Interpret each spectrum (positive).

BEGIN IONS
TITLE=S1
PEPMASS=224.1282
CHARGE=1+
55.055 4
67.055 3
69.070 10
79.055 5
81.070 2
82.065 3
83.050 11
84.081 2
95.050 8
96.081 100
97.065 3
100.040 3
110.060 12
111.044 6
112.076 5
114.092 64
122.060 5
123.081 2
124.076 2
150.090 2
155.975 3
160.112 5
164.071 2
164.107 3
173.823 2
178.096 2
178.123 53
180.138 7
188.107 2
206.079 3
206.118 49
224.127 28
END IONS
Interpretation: Ion formula C12H18NO3+; adduct and structure open. Confidence 1.00. RT = 245 s.
Peak formulas, by exact mass: 224.127 = precursor; 206.118 = C12H16NO2+ (loss of H2O); 180.138 = C11H18NO+ (loss of CO2); 178.123 = C11H16NO+ (loss of CH2O2); 160.112 = C11H14N+ (loss of CH2O2 + H2O); 122.060 = C7H8NO+ (loss of C5H10O2); 114.092 = C6H12NO+ (loss of C6H6O2); 112.076 = C6H10NO+ (loss of C6H8O2); 111.044 = C6H7O2+ (loss of C6H11NO); 110.060 = C6H8NO+ (loss of C6H10O2); 96.081 = C6H10N+ (loss of C6H8O3); 95.050 = C6H7O+ (loss of C6H11NO2); 83.050 = C5H7O+ (loss of C7H11NO2); 79.055 = C6H7+ (loss of C6H11NO3); 69.070 = C5H9+ (loss of C7H9NO3)

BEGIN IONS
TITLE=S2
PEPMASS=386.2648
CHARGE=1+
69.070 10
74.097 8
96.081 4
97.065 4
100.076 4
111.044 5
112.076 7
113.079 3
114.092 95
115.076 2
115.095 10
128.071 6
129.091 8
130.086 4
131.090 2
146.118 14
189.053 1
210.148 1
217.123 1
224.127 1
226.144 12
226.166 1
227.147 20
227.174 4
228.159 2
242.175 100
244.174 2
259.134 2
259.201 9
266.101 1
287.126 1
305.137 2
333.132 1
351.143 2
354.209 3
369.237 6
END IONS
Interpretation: C19H36N3O5+; most likely C19H35N3O5 as [M+H]+. No structure assigned. Likely class: Fatty Acyls. Confidence 0.84. RT = 251 s.
Peak formulas, by exact mass: 242.175 = C13H24NO3+ (loss of C6H12N2O2); 226.144 = C12H20NO3+ (loss of C7H16N2O2); 146.118 = C7H16NO2+; 130.086 = C6H12NO2+; 129.091 = C7H13O2+; 128.071 = C6H10NO2+; 114.092 = C6H12NO+; 112.076 = C6H10NO+; 111.044 = C6H7O2+; 97.065 = C6H9O+; 74.097 = C4H12N+; 69.070 = C5H9+

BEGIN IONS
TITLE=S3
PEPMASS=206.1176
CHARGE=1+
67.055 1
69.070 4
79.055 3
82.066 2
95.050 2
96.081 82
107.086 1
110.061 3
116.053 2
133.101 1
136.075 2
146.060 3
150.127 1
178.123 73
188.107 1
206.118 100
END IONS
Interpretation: Ion formula C12H16NO2+; adduct and structure open. Confidence 0.99. RT = 252 s.
Peak formulas, by exact mass: 206.118 = precursor; 178.123 = C11H16NO+ (loss of CO); 146.060 = C9H8NO+ (loss of C3H8O); 96.081 = C6H10N+ (loss of C6H6O2); 69.070 = C5H9+ (loss of C7H7NO2)

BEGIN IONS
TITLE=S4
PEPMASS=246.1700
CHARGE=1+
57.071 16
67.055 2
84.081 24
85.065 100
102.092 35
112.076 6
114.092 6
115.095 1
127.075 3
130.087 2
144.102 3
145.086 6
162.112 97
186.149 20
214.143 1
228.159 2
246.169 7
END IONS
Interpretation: Ion formula C12H24NO4+; adduct and structure open. Confidence 1.00. RT = 251 s.
Peak formulas, by exact mass: 246.169 = precursor; 186.149 = C10H20NO2+ (loss of C2H4O2); 162.112 = C7H16NO3+ (loss of C5H8O); 145.086 = C7H13O3+ (loss of C5H11NO); 114.092 = C6H12NO+ (loss of C6H12O3); 112.076 = C6H10NO+ (loss of C6H14O3); 102.092 = C5H12NO+ (loss of C7H12O3); 85.065 = C5H9O+ (loss of C7H15NO3); 84.081 = C5H10N+ (loss of C7H14O4); 57.071 = C4H9+ (loss of C8H15NO4)

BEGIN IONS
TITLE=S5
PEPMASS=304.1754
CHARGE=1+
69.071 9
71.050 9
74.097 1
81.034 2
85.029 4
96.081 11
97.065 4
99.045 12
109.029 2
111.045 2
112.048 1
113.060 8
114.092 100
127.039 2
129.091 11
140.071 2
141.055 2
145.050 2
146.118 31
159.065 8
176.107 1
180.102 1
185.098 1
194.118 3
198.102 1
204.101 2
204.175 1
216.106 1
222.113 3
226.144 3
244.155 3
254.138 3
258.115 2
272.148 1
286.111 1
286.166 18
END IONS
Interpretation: C14H26NO6+; most likely C14H25NO6 as [M+H]+. No structure assigned. Likely class: Fatty Acyls. Confidence 0.99. RT = 249 s.
Peak formulas, by exact mass: 286.166 = C14H24NO5+ (loss of H2O); 159.065 = C7H11O4+ (loss of C7H15NO2); 146.118 = C7H16NO2+ (loss of C7H10O4); 129.091 = C7H13O2+ (loss of C7H13NO4); 114.092 = C6H12NO+ (loss of C8H14O5); 113.060 = C6H9O2+ (loss of C8H17NO4); 99.045 = C5H7O2+; 97.065 = C6H9O+; 96.081 = C6H10N+; 85.029 = C4H5O2+; 71.050 = C4H7O+; 69.071 = C5H9+

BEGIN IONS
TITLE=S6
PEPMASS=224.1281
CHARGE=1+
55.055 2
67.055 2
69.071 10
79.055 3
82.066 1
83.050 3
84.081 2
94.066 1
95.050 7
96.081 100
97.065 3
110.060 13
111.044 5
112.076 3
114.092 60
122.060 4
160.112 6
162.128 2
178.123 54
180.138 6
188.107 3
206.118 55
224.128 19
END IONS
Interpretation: Ion formula C12H18NO3+; adduct and structure open. Confidence 1.00. RT = 251 s.
Peak formulas, by exact mass: 224.128 = precursor; 206.118 = C12H16NO2+ (loss of H2O); 180.138 = C11H18NO+ (loss of CO2); 178.123 = C11H16NO+ (loss of CH2O2); 160.112 = C11H14N+ (loss of CH2O2 + H2O); 114.092 = C6H12NO+ (loss of C6H6O2); 111.044 = C6H7O2+ (loss of C6H11NO); 110.060 = C6H8NO+ (loss of C6H10O2); 96.081 = C6H10N+ (loss of C6H8O3); 95.050 = C6H7O+ (loss of C6H11NO2); 69.071 = C5H9+ (loss of C7H9NO3)

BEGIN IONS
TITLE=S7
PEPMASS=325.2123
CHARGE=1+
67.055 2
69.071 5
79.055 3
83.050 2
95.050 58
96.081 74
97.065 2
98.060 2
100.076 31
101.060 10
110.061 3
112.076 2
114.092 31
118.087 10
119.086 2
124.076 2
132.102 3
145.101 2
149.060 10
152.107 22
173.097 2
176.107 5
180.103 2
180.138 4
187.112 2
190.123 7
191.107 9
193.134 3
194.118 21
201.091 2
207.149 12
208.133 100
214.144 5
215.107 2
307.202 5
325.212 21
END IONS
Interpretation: Ion formula C17H29N2O4+; adduct and structure open. Confidence 1.00. RT = 254 s.
Peak formulas, by exact mass: 325.212 = precursor; 307.202 = C17H27N2O3+ (loss of H2O); 214.144 = C11H20NO3+ (loss of C6H9NO); 208.133 = C12H18NO2+ (loss of C5H11NO2); 207.149 = C12H19N2O+ (loss of C5H10O3); 194.118 = C11H16NO2+ (loss of C6H13NO2); 191.107 = C12H15O2+ (loss of C5H14N2O2); 190.123 = C12H16NO+ (loss of C5H13NO3); 176.107 = C11H14NO+ (loss of C6H15NO3); 152.107 = C9H14NO+ (loss of C8H15NO3); 149.060 = C9H9O2+ (loss of C8H20N2O2); 118.087 = C5H12NO2+; 114.092 = C6H12NO+; 101.060 = C5H9O2+; 100.076 = C5H10NO+; 96.081 = C6H10N+; 95.050 = C6H7O+; 69.071 = C5H9+

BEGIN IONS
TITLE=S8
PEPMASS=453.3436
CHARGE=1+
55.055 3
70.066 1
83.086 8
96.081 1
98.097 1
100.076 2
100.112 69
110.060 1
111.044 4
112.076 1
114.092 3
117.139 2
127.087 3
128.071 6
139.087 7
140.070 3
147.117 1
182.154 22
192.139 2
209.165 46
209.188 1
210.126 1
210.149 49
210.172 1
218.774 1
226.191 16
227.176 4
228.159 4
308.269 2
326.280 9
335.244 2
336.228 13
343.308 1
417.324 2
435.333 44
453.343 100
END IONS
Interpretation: Ion formula C24H45N4O4+; adduct and structure open. Likely class: Lactams. Confidence 0.99. RT = 244 s.
Peak formulas, by exact mass: 453.343 = precursor; 326.280 = C18H36N3O2+ (loss of C6H9NO2); 228.159 = C12H22NO3+; 227.176 = C12H23N2O2+; 226.191 = C12H24N3O+; 210.149 = C12H20NO2+; 209.165 = C12H21N2O+; 182.154 = C11H20NO+; 140.070 = C7H10NO2+; 139.087 = C7H11N2O+; 128.071 = C6H10NO2+; 127.087 = C6H11N2O+; 114.092 = C6H12NO+; 111.044 = C6H7O2+; 100.112 = C6H14N+; 83.086 = C6H11+; 55.055 = C4H7+

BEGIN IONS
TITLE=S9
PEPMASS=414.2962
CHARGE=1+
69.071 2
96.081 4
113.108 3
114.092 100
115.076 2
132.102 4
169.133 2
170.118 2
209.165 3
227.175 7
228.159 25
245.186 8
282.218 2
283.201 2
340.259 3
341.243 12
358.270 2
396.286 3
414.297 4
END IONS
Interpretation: C21H40N3O5+; most likely C21H39N3O5 as [M+H]+. No structure assigned. Likely class: Fatty Acyls. Confidence 0.96. RT = 253 s.
Structure candidates for C21H39N3O5 [M+H]+, most likely first: CCC(=O)NCCCCCC(=O)NCCCCCC(=O)NCCCCCC(=O)O (in silico): 19%; not listed: 81%
Peak formulas, by exact mass: 414.297 = precursor; 245.186 = C12H25N2O3+ (loss of C9H15NO2); 228.159 = C12H22NO3+ (loss of C9H18N2O2); 227.175 = C12H23N2O2+ (loss of C9H17NO3); 114.092 = C6H12NO+; 96.081 = C6H10N+

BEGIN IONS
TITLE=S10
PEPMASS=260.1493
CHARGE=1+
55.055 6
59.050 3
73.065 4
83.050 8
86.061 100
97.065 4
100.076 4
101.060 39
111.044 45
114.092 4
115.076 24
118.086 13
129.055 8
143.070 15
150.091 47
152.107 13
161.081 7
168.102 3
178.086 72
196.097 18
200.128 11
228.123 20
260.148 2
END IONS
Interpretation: Ion formula C12H22NO5+; adduct and structure open. Confidence 1.00. RT = 240 s.
Peak formulas, by exact mass: 260.148 = precursor; 228.123 = C11H18NO4+ (loss of CH4O); 200.128 = C10H18NO3+ (loss of C2H4O2); 196.097 = C10H14NO3+ (loss of C2H8O2); 178.086 = C10H12NO2+ (loss of C2H10O3); 161.081 = C7H13O4+ (loss of C5H9NO); 152.107 = C9H14NO+ (loss of C3H8O4); 150.091 = C9H12NO+ (loss of C3H10O4); 143.070 = C7H11O3+ (loss of C5H11NO2); 129.055 = C6H9O3+ (loss of C6H13NO2); 118.086 = C5H12NO2+ (loss of C7H10O3); 115.076 = C6H11O2+ (loss of C6H11NO3); 111.044 = C6H7O2+ (loss of C6H15NO3); 101.060 = C5H9O2+ (loss of C7H13NO3); 100.076 = C5H10NO+ (loss of C7H12O4); 97.065 = C6H9O+ (loss of C6H13NO4); 86.061 = C4H8NO+ (loss of C8H14O4); 83.050 = C5H7O+ (loss of C7H15NO4); 73.065 = C4H9O+ (loss of C8H13NO4); 55.055 = C4H7+

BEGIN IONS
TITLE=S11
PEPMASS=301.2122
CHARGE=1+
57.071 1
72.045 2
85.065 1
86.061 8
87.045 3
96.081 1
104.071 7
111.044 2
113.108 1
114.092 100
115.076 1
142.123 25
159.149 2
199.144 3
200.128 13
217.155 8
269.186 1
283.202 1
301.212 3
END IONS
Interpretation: Ion formula C15H29N2O4+; adduct and structure open. Confidence 1.00. RT = 242 s.
Peak formulas, by exact mass: 301.212 = precursor; 217.155 = C10H21N2O3+ (loss of C5H8O); 200.128 = C10H18NO3+ (loss of C5H11NO); 142.123 = C8H16NO+ (loss of C7H13NO3); 114.092 = C6H12NO+ (loss of C9H17NO3); 104.071 = C4H10NO2+ (loss of C11H19NO2); 86.061 = C4H8NO+

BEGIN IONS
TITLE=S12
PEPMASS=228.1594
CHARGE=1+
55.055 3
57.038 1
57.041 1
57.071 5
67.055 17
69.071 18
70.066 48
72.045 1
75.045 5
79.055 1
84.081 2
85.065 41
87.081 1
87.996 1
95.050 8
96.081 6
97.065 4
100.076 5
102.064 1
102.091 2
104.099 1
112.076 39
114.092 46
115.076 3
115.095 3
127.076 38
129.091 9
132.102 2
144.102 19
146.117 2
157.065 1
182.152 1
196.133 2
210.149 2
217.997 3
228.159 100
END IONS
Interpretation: Ion formula C12H22NO3+; adduct and structure open. Confidence 1.00. Possibly an in-source product of S9. RT = 249 s.
Peak formulas, by exact mass: 228.159 = precursor; 210.149 = C12H20NO2+ (loss of H2O); 144.102 = C7H14NO2+ (loss of C5H8O); 129.091 = C7H13O2+ (loss of C5H9NO); 127.076 = C7H11O2+ (loss of C5H11NO); 115.076 = C6H11O2+ (loss of C6H11NO); 114.092 = C6H12NO+ (loss of C6H10O2); 112.076 = C6H10NO+ (loss of C6H12O2); 102.091 = C5H12NO+ (loss of C7H10O2); 100.076 = C5H10NO+ (loss of C7H12O2); 97.065 = C6H9O+ (loss of C6H13NO2); 96.081 = C6H10N+ (loss of C6H12O3); 95.050 = C6H7O+ (loss of C6H15NO2); 85.065 = C5H9O+ (loss of C7H13NO2); 75.045 = C3H7O2+ (loss of C9H15NO); 70.066 = C4H8N+ (loss of C8H14O3); 69.071 = C5H9+ (loss of C7H13NO3); 67.055 = C5H7+ (loss of C7H15NO3); 57.071 = C4H9+ (loss of C8H13NO3); 55.055 = C4H7+ (loss of C8H15NO3)

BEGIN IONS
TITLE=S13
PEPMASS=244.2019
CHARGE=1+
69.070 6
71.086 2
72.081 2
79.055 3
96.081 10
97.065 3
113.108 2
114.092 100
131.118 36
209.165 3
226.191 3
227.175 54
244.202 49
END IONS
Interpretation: Ion formula C12H26N3O2+; adduct and structure open. Confidence 1.00. RT = 247 s.
Peak formulas, by exact mass: 244.202 = precursor; 227.175 = C12H23N2O2+ (loss of NH3); 131.118 = C6H15N2O+ (loss of C6H11NO); 114.092 = C6H12NO+ (loss of C6H14N2O); 96.081 = C6H10N+ (loss of C6H16N2O2); 69.070 = C5H9+ (loss of C7H17N3O2)

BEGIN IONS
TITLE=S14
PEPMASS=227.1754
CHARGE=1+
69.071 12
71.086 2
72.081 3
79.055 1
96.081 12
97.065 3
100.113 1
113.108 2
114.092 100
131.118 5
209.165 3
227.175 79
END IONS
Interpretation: Ion formula C12H23N2O2+; adduct and structure open. Confidence 0.98. RT = 247 s.
Peak formulas, by exact mass: 227.175 = precursor; 131.118 = C6H15N2O+ (loss of C6H8O); 114.092 = C6H12NO+ (loss of C6H11NO); 96.081 = C6H10N+ (loss of C6H13NO2); 69.071 = C5H9+ (loss of C7H14N2O2)

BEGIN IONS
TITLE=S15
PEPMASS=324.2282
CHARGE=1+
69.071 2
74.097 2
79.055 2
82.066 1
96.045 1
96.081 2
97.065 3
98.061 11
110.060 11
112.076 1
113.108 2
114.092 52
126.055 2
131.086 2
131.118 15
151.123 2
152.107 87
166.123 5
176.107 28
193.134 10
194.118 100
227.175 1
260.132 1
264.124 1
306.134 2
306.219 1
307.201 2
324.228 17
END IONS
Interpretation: C17H30N3O3+; most likely C17H29N3O3 as [M+H]+. No structure assigned. Confidence 0.86. RT = 247 s.
Peak formulas, by exact mass: 324.228 = precursor; 194.118 = C11H16NO2+ (loss of C6H14N2O); 193.134 = C11H17N2O+ (loss of C6H13NO2); 176.107 = C11H14NO+ (loss of C6H16N2O2); 166.123 = C10H16NO+ (loss of C7H14N2O2); 152.107 = C9H14NO+ (loss of C8H16N2O2); 131.118 = C6H15N2O+ (loss of C11H15NO2); 114.092 = C6H12NO+; 110.060 = C6H8NO+; 98.061 = C5H8NO+

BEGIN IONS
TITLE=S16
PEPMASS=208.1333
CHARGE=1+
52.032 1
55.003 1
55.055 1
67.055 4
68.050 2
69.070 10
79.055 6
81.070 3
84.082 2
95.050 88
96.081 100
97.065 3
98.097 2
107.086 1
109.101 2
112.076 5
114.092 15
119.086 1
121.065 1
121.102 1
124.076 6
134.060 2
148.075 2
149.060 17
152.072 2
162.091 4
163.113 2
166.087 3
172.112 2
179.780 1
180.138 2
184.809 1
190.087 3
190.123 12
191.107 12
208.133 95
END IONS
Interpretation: Ion formula C12H18NO2+; adduct and structure open. Confidence 0.99. RT = 241 s.
Peak formulas, by exact mass: 208.133 = precursor; 191.107 = C12H15O2+ (loss of NH3); 190.123 = C12H16NO+ (loss of H2O); 162.091 = C10H12NO+ (loss of C2H6O); 149.060 = C9H9O2+ (loss of C3H9N); 124.076 = C7H10NO+ (loss of C5H8O); 114.092 = C6H12NO+ (loss of C6H6O); 112.076 = C6H10NO+ (loss of C6H8O); 96.081 = C6H10N+ (loss of C6H8O2); 95.050 = C6H7O+ (loss of C6H11NO); 79.055 = C6H7+ (loss of C6H11NO2); 69.070 = C5H9+ (loss of C7H9NO2); 67.055 = C5H7+ (loss of C7H11NO2)

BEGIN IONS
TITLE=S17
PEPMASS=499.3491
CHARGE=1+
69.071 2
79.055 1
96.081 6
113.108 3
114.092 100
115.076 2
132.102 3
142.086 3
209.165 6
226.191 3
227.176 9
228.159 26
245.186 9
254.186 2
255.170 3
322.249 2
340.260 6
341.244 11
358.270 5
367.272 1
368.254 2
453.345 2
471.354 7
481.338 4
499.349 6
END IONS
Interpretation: C25H47N4O6+; most likely C25H46N4O6 as [M+H]+. No structure assigned. Likely class: Fatty Acyls. Confidence 0.94. RT = 250 s.
Structure candidates for C25H46N4O6 [M+H]+, most likely first: COC(=O)CCCCC(=O)NCCCCCC(=O)NCCCCCC(=O)NCCCCCC(N)=O (in silico): 14%; not listed: 86%
Peak formulas, by exact mass: 499.349 = precursor; 471.354 = C24H47N4O5+ (loss of CO); 358.270 = C18H36N3O4+ (loss of C7H11NO2); 341.244 = C18H33N2O4+ (loss of C7H14N2O2); 340.260 = C18H34N3O3+ (loss of C7H13NO3); 245.186 = C12H25N2O3+; 228.159 = C12H22NO3+; 227.176 = C12H23N2O2+; 209.165 = C12H21N2O+; 114.092 = C6H12NO+; 96.081 = C6H10N+

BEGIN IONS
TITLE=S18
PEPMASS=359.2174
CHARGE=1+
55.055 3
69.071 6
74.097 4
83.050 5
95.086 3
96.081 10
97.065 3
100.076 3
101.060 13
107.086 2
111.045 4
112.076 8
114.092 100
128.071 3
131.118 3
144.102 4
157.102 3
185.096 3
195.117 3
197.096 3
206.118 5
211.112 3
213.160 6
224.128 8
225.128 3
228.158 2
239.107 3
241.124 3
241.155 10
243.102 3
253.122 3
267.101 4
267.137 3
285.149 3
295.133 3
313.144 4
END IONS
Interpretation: C17H31N2O6+; most likely C17H30N2O6 as [M+H]+. No structure assigned. Confidence 0.95. RT = 239 s.
Peak formulas, by exact mass: 241.155 = C12H21N2O3+ (loss of C5H10O3); 224.128 = C12H18NO3+ (loss of C5H13NO3); 213.160 = C11H21N2O2+ (loss of C6H10O4); 144.102 = C7H14NO2+; 114.092 = C6H12NO+; 112.076 = C6H10NO+; 101.060 = C5H9O2+; 96.081 = C6H10N+; 83.050 = C5H7O+; 69.071 = C5H9+

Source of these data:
Source given for the study: environmental samples
Mass spectrometer: Q Exactive HF
Preparation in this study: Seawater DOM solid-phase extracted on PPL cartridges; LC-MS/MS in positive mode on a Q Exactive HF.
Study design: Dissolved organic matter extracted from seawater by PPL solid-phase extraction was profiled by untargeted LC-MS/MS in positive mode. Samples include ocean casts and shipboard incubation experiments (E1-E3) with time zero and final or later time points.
Material: seawater dissolved organic matter
Extract: PPL solid-phase extraction
Setting: incubation experiment E1
Method: LC-MS/MS positive mode, Q Exactive HF
Title: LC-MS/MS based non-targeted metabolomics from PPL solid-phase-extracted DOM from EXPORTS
Tags: DOM, LC-MS/MS
